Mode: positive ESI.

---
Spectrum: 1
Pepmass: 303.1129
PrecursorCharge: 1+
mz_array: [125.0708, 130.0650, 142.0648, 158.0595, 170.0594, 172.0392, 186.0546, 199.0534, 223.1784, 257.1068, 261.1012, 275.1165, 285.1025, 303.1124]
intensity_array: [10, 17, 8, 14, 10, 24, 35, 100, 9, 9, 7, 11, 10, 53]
annotation: [null, "C9H8N+", "C10H8N+", "C10H8NO+", "C11H8NO+", "C10H6NO2+", "C11H8NO2+", null, null, "C18H13N2+ (CH2O2 lost)", null, null, "C19H13N2O+ (H2O lost)", "C19H15N2O2+ precursor"]
Assignment: The ion is C19H15N2O2+. Elutes at 3.6 min.

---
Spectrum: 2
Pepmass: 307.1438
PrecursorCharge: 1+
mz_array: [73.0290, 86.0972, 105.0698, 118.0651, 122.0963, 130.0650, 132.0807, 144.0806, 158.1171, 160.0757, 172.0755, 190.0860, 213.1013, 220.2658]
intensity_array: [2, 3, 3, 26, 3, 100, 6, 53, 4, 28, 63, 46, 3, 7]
annotation: [null, null, "C8H9+", "C8H8N+", null, "C9H8N+", "C9H10N+", "C10H10N+", null, "C10H10NO+", "C11H10NO+", "C11H12NO2+", null, null]
Assignment: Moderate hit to Fusarindole B, OCC(O)C(c1c[nH]c2ccccc12)c1c[nH]c2ccccc12; C19H18N2O2 as [M+H]+. The formula is firmer than the structure. Elutes at 3.5 min.

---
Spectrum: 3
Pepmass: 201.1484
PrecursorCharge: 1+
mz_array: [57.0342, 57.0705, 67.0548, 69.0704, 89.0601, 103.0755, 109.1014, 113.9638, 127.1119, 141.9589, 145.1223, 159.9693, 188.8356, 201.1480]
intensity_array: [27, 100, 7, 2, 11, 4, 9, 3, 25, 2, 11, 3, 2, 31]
annotation: ["C3H5O+", "C4H9+", "C5H7+", null, null, null, "C8H13+ (C3H8O3 lost)", null, "C8H15O+ (C3H6O2 lost)", null, "C8H17O2+ (C3H4O lost)", null, null, "C11H21O3+ precursor"]
Assignment: The ion is C11H21O3+. Elutes at 3.8 min.

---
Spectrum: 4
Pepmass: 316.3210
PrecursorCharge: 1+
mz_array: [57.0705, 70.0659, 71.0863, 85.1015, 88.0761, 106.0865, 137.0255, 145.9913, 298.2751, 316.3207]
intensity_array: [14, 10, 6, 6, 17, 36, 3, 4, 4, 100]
annotation: ["C4H9+", null, "C5H11+", "C6H13+", null, null, null, null, null, "C19H42NO2+ precursor"]
Assignment: The ion is C19H42NO2+. Elutes at 3.3 min.

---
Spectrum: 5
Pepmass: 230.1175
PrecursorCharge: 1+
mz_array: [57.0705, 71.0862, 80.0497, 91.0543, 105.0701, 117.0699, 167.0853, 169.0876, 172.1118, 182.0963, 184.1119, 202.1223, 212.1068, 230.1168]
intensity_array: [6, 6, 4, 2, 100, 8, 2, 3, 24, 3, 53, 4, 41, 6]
annotation: ["C4H9+", "C5H11+", null, null, "C8H9+", "C9H9+", null, null, "C12H14N+ (C2H2O2 lost)", null, "C13H14N+ (CH2O2 lost)", null, "C14H14NO+ (H2O lost)", "C14H16NO2+ precursor"]
Assignment: Ion C14H16NO2+, likely [M+H]+ of C14H15NO2; structure open. Elutes at 3.6 min.
Chance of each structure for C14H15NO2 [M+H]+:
  Ganodine, O=Cc1ccc(CO)n1CCc1ccccc1: 30%
  O=C(CO)c1cccn1CCc1ccccc1 (in silico): 6%
  not listed: 64%

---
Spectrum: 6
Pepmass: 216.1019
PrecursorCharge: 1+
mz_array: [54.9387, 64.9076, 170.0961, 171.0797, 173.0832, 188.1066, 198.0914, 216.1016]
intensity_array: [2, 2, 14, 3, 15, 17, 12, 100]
annotation: [null, null, "C12H12N+ (CH2O2 lost)", "C12H11O+ (CH3NO lost)", "C11H11NO+•", "C12H14NO+ (CO lost)", "C13H12NO+ (H2O lost)", "C13H14NO2+ precursor"]
Assignment: Ion C13H14NO2+, likely [M+H]+ of C13H13NO2; structure open. Elutes at 3.3 min.

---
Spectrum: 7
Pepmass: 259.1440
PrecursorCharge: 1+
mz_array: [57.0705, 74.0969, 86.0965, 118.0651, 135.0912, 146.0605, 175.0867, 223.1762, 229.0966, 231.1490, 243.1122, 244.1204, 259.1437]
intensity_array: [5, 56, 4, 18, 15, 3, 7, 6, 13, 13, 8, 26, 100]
annotation: ["C4H9+", "C4H12N+", "C5H12N+", "C8H8N+", "C8H11N2+", "C9H8NO+", "C10H11N2O+ (C5H8O lost)", null, "C13H13N2O2+ (C2H6 lost)", "C14H19N2O+ (CO lost)", "C14H15N2O2+ (CH4 lost)", "C14H16N2O2+•", "C15H19N2O2+ precursor"]
Assignment: The ion is C15H19N2O2+. Elutes at 3.4 min.

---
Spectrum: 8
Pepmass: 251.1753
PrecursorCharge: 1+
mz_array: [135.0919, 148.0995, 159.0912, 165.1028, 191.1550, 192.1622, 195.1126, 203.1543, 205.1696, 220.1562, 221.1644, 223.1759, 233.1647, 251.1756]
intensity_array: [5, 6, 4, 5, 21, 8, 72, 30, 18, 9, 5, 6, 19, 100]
annotation: ["C8H11N2+", null, null, "C9H13N2O+ (C5H10O lost)", "C12H19N2+ (C2H4O2 lost)", "C12H20N2+•", "C10H15N2O2+ (C4H8 lost)", "C13H19N2+ (CH4O2 lost)", "C13H21N2+ (CH2O2 lost)", "C13H20N2O+•", "C13H21N2O+ (CH2O lost)", null, "C14H21N2O+ (H2O lost)", "C14H23N2O2+ precursor"]
Assignment: Ion C14H23N2O2+, likely [M+H]+ of C14H22N2O2; structure open. Elutes at 3.3 min.

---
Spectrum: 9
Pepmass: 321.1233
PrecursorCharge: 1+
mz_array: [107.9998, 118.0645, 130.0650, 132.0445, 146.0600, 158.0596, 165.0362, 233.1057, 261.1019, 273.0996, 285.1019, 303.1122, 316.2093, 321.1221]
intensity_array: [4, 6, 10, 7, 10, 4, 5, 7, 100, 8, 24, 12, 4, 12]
annotation: [null, "C8H8N+", "C9H8N+", "C8H6NO+", "C9H8NO+", "C10H8NO+", null, null, "C17H13N2O+ (C2H4O2 lost)", null, "C19H13N2O+ (2 H2O lost)", "C19H15N2O2+ (H2O lost)", null, "C19H17N2O3+ precursor"]
Assignment: Ion C19H17N2O3+, likely [M+H]+ of C19H16N2O3; structure open. Elutes at 3.3 min.
Chance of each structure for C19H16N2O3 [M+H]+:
  CC(=O)CC1(O)c2cc(C)ccc2-n2c1nc1ccccc1c2=O: 28%
  not listed: 72%

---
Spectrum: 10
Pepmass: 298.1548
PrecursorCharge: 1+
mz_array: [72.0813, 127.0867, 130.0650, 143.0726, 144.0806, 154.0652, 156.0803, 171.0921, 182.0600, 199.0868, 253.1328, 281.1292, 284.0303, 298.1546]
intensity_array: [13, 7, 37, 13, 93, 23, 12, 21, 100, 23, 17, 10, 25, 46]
annotation: ["C4H10N+", "C6H11N2O+", "C9H8N+", "C10H9N+•", "C10H10N+", "C11H8N+", "C11H10N+", "C11H11N2+", "C12H8NO+", "C12H11N2O+ (C5H9NO lost)", "C16H17N2O+ (CH3NO lost)", "C17H17N2O2+ (NH3 lost)", null, "C17H20N3O2+ precursor"]
Assignment: Ion C17H20N3O2+, likely [M+H]+ of C17H19N3O2; structure open. Elutes at 3.4 min.
Chance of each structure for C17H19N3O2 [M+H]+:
  CC(C)C1NC(=O)C2Cc3c([nH]c4ccccc34)CN2C1=O: 38%
  CCCN1CC(=O)N2Cc3[nH]c4ccccc4c3CC2C1=O: 18%
  not listed: 44%

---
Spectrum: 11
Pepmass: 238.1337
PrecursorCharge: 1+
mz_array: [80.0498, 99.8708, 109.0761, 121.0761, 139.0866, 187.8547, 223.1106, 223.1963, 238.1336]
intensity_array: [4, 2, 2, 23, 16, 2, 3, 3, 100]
annotation: ["C5H6N+", null, "C6H9N2+", "C7H9N2+", null, null, "C14H13N3+•", null, "C15H16N3+ precursor"]
Assignment: Ion C15H16N3+, likely [M+H]+ of C15H15N3; structure open. Elutes at 3.6 min.
Chance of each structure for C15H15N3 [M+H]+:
  Cc1cnc(Cc2c[nH]c3ccccc23)c(C)n1 (in silico): 8%
  Cc1cnc(C)c(Cc2c[nH]c3ccccc23)n1 (in silico): 7%
  not listed: 85%

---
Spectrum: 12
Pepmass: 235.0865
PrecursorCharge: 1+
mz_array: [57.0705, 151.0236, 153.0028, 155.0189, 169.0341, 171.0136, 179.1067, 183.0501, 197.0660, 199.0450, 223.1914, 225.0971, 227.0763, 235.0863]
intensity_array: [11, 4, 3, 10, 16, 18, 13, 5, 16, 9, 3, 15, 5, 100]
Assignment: No confident match or formula. Elutes at 3.7 min.

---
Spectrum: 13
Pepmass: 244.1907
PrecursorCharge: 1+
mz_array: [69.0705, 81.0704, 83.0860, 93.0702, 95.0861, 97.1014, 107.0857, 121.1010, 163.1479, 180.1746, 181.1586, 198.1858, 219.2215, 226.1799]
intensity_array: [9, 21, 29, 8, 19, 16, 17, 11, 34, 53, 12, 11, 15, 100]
annotation: ["C5H9+", "C6H9+", "C6H11+", "C7H9+", "C7H11+", "C7H13+", "C8H11+", "C9H13+", "C12H19+ (CH7NO3 lost)", "C12H22N+ (CH2O2 + H2O lost)", "C12H21O+ (CH5NO2 lost)", "C12H24NO+ (CH2O2 lost)", null, "C13H24NO2+ (H2O lost)"]
Assignment: Ion C13H26NO3+, likely [M+H]+ of C13H25NO3; structure open. Class: Fatty Acyls. Elutes at 3.7 min.
Chance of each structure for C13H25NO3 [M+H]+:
  13-amino-13-oxotridecanoic acid, NC(=O)CCCCCCCCCCCC(=O)O (in silico): 21%
  not listed: 79%

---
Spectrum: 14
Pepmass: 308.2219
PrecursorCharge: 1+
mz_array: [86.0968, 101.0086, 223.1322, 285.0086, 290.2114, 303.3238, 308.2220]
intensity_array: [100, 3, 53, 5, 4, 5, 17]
annotation: ["C5H12N+", null, "C13H19O3+ (C5H11N lost)", null, "C18H28NO2+ (H2O lost)", null, "C18H30NO3+ precursor"]
Assignment: Ion C18H30NO3+, likely [M+H]+ of C18H29NO3; structure open. Elutes at 3.4 min.
Chance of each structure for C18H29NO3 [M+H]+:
  Amprotropine, CCN(CC)CC(C)(C)COC(=O)C(CO)c1ccccc1: 21%
  not listed: 79%

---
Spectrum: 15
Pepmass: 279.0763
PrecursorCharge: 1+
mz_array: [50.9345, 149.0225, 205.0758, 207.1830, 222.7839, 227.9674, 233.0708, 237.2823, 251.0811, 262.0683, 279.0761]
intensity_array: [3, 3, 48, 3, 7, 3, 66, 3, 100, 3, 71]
annotation: [null, null, "C14H9N2+ (C2H2O3 lost)", null, null, null, "C15H9N2O+ (CH2O2 lost)", null, "C15H11N2O2+ (CO lost)", null, "C16H11N2O3+ precursor"]
Assignment: Ion C16H11N2O3+, likely [M+H]+ of C16H10N2O3; structure open. Elutes at 3.7 min.
Chance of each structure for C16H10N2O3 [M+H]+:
  1-(furan-3-yl)-9H-pyrido[3,4-b]indole-3-carboxylic acid, O=C(O)c1cc2c([nH]c3ccccc32)c(-c2ccoc2)n1: 24%
  Dehydroxymethylflazine, O=C(O)c1cc2c([nH]c3ccccc32)c(-c2ccco2)n1: 23%
  O=C(O)C(=O)c1c[nH]c2c1ccc1c3ccccc3[nH]c12: 4%
  11-oxo-5,10-dihydroindolo[3,2-b]quinoline-9-carboxylic acid, O=C(O)c1cccc2c1[nH]c1c(=O)c3ccccc3[nH]c12: 3%
  not listed: 46%

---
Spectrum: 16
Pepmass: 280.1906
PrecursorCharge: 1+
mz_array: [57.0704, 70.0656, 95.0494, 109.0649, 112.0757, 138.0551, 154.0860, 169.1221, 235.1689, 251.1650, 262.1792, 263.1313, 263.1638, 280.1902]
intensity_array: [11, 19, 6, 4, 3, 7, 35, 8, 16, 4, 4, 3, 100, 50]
annotation: ["C4H9+", "C4H8N+", "C6H7O+", "C7H9O+", null, "C7H8NO2+", "C8H12NO2+", "C10H17O2+", "C15H23O2+ (CH3NO lost)", "C15H23O3+ (CH3N lost)", null, null, "C16H23O3+ (NH3 lost)", "C16H26NO3+ precursor"]
Assignment: The ion is C16H26NO3+. Elutes at 3.2 min.

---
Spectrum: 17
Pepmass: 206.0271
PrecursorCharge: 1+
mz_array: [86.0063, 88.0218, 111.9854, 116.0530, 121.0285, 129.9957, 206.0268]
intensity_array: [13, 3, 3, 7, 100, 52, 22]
annotation: ["C3H4NS+", null, null, null, "C7H5O2+ (C3H3NS lost)", "C4H4NO2S+ (C6H4 lost)", "C10H8NO2S+ precursor"]
Assignment: Ion C10H8NO2S+, likely [M+H]+ of C10H7NO2S; structure open. Class: Organooxygen compounds. Elutes at 3.2 min.
Chance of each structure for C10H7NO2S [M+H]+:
  (4-hydroxyphenyl)-(1,3-thiazol-2-yl)methanone, O=C(c1ccc(O)cc1)c1nccs1: 44%
  (2-hydroxyphenyl)-(1,3-thiazol-2-yl)methanone, O=C(c1nccs1)c1ccccc1O: 32%
  not listed: 24%

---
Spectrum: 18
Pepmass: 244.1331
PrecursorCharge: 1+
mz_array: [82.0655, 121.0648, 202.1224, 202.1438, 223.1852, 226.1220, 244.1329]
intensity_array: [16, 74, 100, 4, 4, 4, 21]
annotation: ["C5H8N+", "C8H9O+", "C13H16NO+ (C2H2O lost)", null, null, null, "C15H18NO2+ precursor"]
Assignment: The ion is C15H18NO2+. Elutes at 3.4 min.

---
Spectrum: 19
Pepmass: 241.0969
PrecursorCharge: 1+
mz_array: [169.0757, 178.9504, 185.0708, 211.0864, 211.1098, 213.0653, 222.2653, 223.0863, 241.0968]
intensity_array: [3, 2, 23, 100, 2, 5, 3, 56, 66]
annotation: [null, null, "C11H9N2O+ (C3H4O lost)", "C13H11N2O+ (CH2O lost)", null, "C12H9N2O2+ (C2H4 lost)", null, "C14H11N2O+ (H2O lost)", "C14H13N2O2+ precursor"]
Assignment: Ion C14H13N2O2+, likely [M+H]+ of C14H12N2O2; structure open. Elutes at 3.2 min.
Chance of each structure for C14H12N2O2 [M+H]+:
  3-hydroxy-1-(9H-pyrido[3,4-b]indol-1-yl)propan-1-one, O=C(CCO)c1nccc2c1[nH]c1ccccc12 (in silico): 21%
  not listed: 79%

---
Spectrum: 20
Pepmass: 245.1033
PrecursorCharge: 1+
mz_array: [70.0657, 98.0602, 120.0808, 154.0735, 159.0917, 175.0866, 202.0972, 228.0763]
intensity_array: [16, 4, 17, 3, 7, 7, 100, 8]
annotation: ["C4H8N+", "C5H8NO+", "C8H10N+", null, "C10H11N2+ (C2H2N2O2 lost)", "C10H11N2O+ (C2H2N2O lost)", "C11H12N3O+ (HNCO lost)", "C12H10N3O2+ (NH3 lost)"]
Assignment: Ion C12H13N4O2+, likely [M+H]+ of C12H12N4O2; structure open. Elutes at 3.3 min.

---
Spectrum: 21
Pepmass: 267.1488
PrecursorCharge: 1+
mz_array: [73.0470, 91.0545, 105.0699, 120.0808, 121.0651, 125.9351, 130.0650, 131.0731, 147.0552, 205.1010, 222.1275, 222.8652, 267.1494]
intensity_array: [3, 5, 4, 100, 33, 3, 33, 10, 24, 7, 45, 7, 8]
annotation: [null, "C7H7+", "C8H9+", "C8H10N+", "C8H9O+", null, "C9H8N+", "C9H9N+•", "C8H7N2O+", "C16H13+ (CH6N2O lost)", "C16H16N+ (CH3NO lost)", null, "C17H19N2O+ precursor"]
Assignment: The ion is C17H19N2O+. Elutes at 3.2 min.

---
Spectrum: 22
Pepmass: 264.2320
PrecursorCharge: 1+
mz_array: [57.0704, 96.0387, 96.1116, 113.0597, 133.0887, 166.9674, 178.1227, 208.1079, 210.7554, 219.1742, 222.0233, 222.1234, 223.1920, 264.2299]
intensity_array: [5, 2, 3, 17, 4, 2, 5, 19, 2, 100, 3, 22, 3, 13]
annotation: ["C4H9+", null, null, null, null, null, "C11H16NO+ (C6H14 lost)", null, null, "C15H23O+ (C2H7N lost)", null, null, null, "C17H30NO+ precursor"]
Assignment: The ion is C17H30NO+. Class: Benzene and substituted derivatives. Elutes at 3.5 min.

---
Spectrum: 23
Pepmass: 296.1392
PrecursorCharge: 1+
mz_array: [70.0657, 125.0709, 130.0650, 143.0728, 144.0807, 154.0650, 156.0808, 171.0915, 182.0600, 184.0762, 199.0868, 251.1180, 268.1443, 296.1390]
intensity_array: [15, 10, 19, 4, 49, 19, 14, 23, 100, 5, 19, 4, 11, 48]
annotation: ["C4H8N+", "C6H9N2O+", "C9H8N+", null, "C10H10N+", "C11H8N+", "C11H10N+", "C11H11N2+", "C12H8NO+", "C12H10NO+", "C12H11N2O+ (C5H7NO lost)", null, "C16H18N3O+ (CO lost)", "C17H18N3O2+ precursor"]
Assignment: Ion C17H18N3O2+, likely [M+H]+ of C17H17N3O2; structure open. Elutes at 3.2 min.
Chance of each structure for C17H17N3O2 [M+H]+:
  O=C1C2Cc3c([nH]c4ccccc34)CN2C(=O)C2CCCN12: 48%
  Cc1[nH]c2ccccc2c1C=C1NC(=O)C2CCCN2C1=O: 5%
  O=C1C2Cc3c([nH]c4ccccc34)CN2C(=O)CN1C1CC1: 4%
  not listed: 43%

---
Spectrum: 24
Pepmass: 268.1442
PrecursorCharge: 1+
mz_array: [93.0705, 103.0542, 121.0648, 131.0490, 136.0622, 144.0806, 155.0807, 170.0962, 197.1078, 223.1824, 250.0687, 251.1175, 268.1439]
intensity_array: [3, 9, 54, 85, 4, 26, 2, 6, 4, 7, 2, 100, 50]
annotation: [null, "C8H7+", "C8H9O+", "C9H7O+", null, "C10H10N+", null, "C12H12N+ (C4H6N2O lost)", null, null, null, "C16H15N2O+ (NH3 lost)", "C16H18N3O+ precursor"]
Assignment: The ion is C16H18N3O+. Elutes at 3.4 min.

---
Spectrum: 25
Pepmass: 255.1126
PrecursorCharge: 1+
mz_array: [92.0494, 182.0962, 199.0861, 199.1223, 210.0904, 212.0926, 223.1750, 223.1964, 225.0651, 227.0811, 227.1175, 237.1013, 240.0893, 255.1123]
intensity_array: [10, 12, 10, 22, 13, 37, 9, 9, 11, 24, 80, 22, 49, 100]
annotation: ["C6H6N+", "C13H12N+ (C2H3NO2 lost)", "C12H11N2O+ (C3H4O lost)", "C13H15N2+ (C2O2 lost)", null, null, null, null, "C13H9N2O2+ (C2H6 lost)", "C13H11N2O2+ (C2H4 lost)", "C14H15N2O+ (CO lost)", null, "C14H12N2O2+•", "C15H15N2O2+ precursor"]
Assignment: Ion C15H15N2O2+, likely [M+H]+ of C15H14N2O2; structure open. Elutes at 3.2 min.

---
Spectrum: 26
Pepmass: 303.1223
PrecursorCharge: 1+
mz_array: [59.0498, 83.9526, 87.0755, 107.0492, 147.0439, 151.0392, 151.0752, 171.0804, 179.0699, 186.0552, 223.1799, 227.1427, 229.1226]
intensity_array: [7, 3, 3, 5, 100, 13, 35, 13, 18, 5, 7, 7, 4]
annotation: ["C3H7O+", null, null, "C7H7O+", "C9H7O2+", "C8H7O3+", "C9H11O2+", "C12H11O+", "C10H11O3+", null, null, null, null]
Assignment: Ion C17H19O5+, likely [M+H]+ of C17H18O5; structure open. Elutes at 3.5 min.
Chance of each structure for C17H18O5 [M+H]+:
  1,2-bis(4-hydroxy-3-methoxyphenyl)propan-1-one, COc1cc(C(=O)C(C)c2ccc(O)c(OC)c2)ccc1O: 35%
  2-methoxy-5-[1-(6-methoxy-1,3-benzodioxol-5-yl)ethyl]phenol, COc1ccc(C(C)c2cc3c(cc2OC)OCO3)cc1O: 5%
  not listed: 60%

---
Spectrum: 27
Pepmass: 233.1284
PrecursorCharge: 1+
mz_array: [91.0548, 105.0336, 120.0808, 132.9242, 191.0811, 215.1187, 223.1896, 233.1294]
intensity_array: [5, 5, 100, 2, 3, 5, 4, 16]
annotation: ["C7H7+", "C7H5O+", "C8H10N+", null, null, "C13H15N2O+ (H2O lost)", null, "C13H17N2O2+ precursor"]
Assignment: The ion is C13H17N2O2+. Elutes at 3.3 min.

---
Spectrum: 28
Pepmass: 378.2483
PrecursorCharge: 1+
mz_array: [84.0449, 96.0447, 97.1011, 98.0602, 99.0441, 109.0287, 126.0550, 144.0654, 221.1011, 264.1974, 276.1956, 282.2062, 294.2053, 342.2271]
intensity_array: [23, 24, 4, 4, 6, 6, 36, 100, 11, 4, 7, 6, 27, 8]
annotation: ["C4H6NO+", "C5H6NO+", "C7H13+", "C5H8NO+", "C5H7O2+", "C6H5O2+", "C6H8NO2+", "C6H10NO3+", null, null, "C17H26NO2+", "C16H28NO3+ (C2H8O4 lost)", null, "C18H32NO5+ (2 H2O lost)"]
Assignment: Ion C18H36NO7+, likely [M+H]+ of C18H35NO7; structure open. Elutes at 3.7 min.
Chance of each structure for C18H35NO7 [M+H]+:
  CCCCCCCCCC(O)CC(=O)NC1C(O)OC(CO)C(O)C1O (in silico): 15%
  CCCCCCCCCC(O)CC(=O)NC(C=O)C(O)C(O)C(O)CO: 9%
  CCCCCCCCCCC(O)C(=O)NC1C(O)OC(CO)C(O)C1O (in silico): 3%
  not listed: 73%

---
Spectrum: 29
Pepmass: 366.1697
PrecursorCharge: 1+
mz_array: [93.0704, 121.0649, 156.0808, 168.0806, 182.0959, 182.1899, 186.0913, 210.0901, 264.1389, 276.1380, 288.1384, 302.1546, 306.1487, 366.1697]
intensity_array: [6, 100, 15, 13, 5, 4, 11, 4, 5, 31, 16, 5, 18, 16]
annotation: ["C7H9+", "C8H9O+", "C11H10N+", "C12H10N+", "C13H12N+", null, "C12H12NO+", null, "C18H18NO+", "C19H18NO+ (C3H6O3 lost)", "C20H18NO+ (C2H6O3 lost)", "C21H20NO+ (CH2O2 + H2O lost)", "C20H20NO2+ (C2H4O2 lost)", "C22H24NO4+ precursor"]
Assignment: The ion is C22H24NO4+. Elutes at 3.8 min.

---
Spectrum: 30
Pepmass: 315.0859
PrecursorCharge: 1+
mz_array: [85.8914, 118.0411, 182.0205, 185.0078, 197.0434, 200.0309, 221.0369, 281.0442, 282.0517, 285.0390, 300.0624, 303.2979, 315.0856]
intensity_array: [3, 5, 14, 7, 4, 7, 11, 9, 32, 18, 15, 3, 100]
annotation: [null, "C8H6O+•", "C8H6O5+•", "C7H5O6+", null, "C8H8O6+•", null, "C16H9O5+ (CH6O lost)", "C16H10O5+•", "C15H9O6+ (C2H6 lost)", "C16H12O6+•", null, "C17H15O6+ precursor"]
Assignment: Ion C17H15O6+, likely [M+H]+ of C17H14O6; structure open. Elutes at 3.5 min.

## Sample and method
Source: Pseudomonas donghuensis
Acquired on: Q Exactive HF
Run details: strain: SVBP6
Data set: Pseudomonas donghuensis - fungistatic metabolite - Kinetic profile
